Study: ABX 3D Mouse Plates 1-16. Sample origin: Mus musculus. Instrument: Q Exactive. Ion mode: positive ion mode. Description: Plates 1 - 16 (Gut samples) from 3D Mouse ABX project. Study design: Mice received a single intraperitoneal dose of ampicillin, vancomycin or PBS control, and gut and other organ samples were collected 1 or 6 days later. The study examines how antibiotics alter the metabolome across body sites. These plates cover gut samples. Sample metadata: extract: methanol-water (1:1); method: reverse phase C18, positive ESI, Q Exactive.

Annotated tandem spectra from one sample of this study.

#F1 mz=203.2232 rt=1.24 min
58.066 / 6 [C3H8N+]; 84.081 / 6 [C5H10N+]; 112.112 / 93; 129.139 / 100 [C7H17N2+ (piece *CCCCNCCCN)]; 192.911 / 4; 203.224 / 12 [C10H27N4+ precursor]
Assignment: C10H26N4, seen as [M+H]+. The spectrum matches Spermine, C(CN)CNCCCCNCCCN (MSI level 2).

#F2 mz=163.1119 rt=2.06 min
55.935 / 5; 80.945 / 7; 116.966 / 18; 121.065 / 100 [C8H9O+ (C3H6 lost)]; 139.982 / 43; 163.112 / 48 [C11H15O+ precursor]
Assignment: Ion C11H15O+, likely [M+H]+ of C11H14O; structure open. Estimated probability 0.91.
Chance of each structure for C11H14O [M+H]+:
  4'-Isopropylacetophenone, CC(=O)c1ccc(C(C)C)cc1 (0.44)
  not listed (0.56)

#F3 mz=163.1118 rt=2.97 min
55.935 / 4; 80.945 / 7; 105.034 / 8 [C7H5O+ (C4H10 lost)]; 113.964 / 9; 116.966 / 22; 121.065 / 100 [C8H9O+ (C3H6 lost)];
139.982 / 35; 163.112 / 47 [C11H15O+ precursor]
Assignment: Ion C11H15O+, likely [M+H]+ of C11H14O; structure open. Estimated probability 0.90.
Chance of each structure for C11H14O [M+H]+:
  4'-Isopropylacetophenone, CC(=O)c1ccc(C(C)C)cc1 (0.44)
  not listed (0.56)

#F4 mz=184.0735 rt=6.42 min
60.081 / 13 [C3H10N+]; 86.097 / 61 [C5H12N+ (H3PO4 lost)]; 105.034 / 4; 118.968 / 12; 125.000 / 37 [C2H6O4P+ (C3H9N lost)]; 184.074 / 100 [C5H15NO4P+ precursor]
Assignment: Composition C5H15NO4P+; not identified further. Estimated probability 1.00.

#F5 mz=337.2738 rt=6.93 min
55.055 / 27 [C4H7+]; 57.034 / 18 [C3H5O+]; 57.070 / 17 [C4H9+]; 67.055 / 71 [C5H7+]; 69.070 / 50 [C5H9+]; 71.086 / 6 [C5H11+];
79.054 / 18 [C6H7+]; 81.070 / 96 [C6H9+]; 83.050 / 5 [C5H7O+]; 83.086 / 37 [C6H11+]; 91.054 / 6 [C7H7+]; 93.070 / 23 [C7H9+];
95.086 / 90 [C7H11+]; 97.101 / 29 [C7H13+]; 105.070 / 8 [C8H9+]; 107.086 / 17 [C8H11+]; 109.101 / 43 [C8H13+]; 119.085 / 8 [C9H11+];
121.101 / 15 [C9H13+]; 123.117 / 23 [C9H15+]; 133.101 / 17 [C10H13+]; 135.117 / 8 [C10H15+]; 161.132 / 4 [C12H17+]; 163.147 / 5;
287.984 / 5; 337.275 / 100 [C21H37O3+ precursor]
Assignment: Composition C21H37O3+; not identified further. Estimated probability 1.00.

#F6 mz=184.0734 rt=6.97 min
60.081 / 11 [C3H10N+]; 86.097 / 69 [C5H12N+ (H3PO4 lost)]; 98.984 / 9 [H4O4P+ (C5H11N lost)]; 105.033 / 9; 115.964 / 5; 118.968 / 37;
120.965 / 5; 125.000 / 41 [C2H6O4P+ (C3H9N lost)]; 141.983 / 9; 184.074 / 100 [C5H15NO4P+ precursor]
Assignment: Composition C5H15NO4P+; not identified further. Possibly formed in the source. Estimated probability 1.00.

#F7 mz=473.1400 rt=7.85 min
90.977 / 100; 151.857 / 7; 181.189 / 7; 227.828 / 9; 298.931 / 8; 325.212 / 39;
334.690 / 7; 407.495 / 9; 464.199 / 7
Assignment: No annotation.

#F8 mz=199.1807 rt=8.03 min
74.097 / 100 [C4H12N+]; 100.076 / 34 [C5H10NO+ (C6H13N lost)]; 117.960 / 4; 199.180 / 30 [C11H23N2O+ precursor]
Assignment: Ion C11H23N2O+, likely [M+H]+ of C11H22N2O; structure open. Likely class: Organic carbonic acids and derivatives. Estimated probability 0.96.
Chance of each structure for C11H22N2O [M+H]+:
  3-cyclohexyl-1,1-diethylurea, CCN(CC)C(=O)NC1CCCCC1 (0.20)
  not listed (0.80)
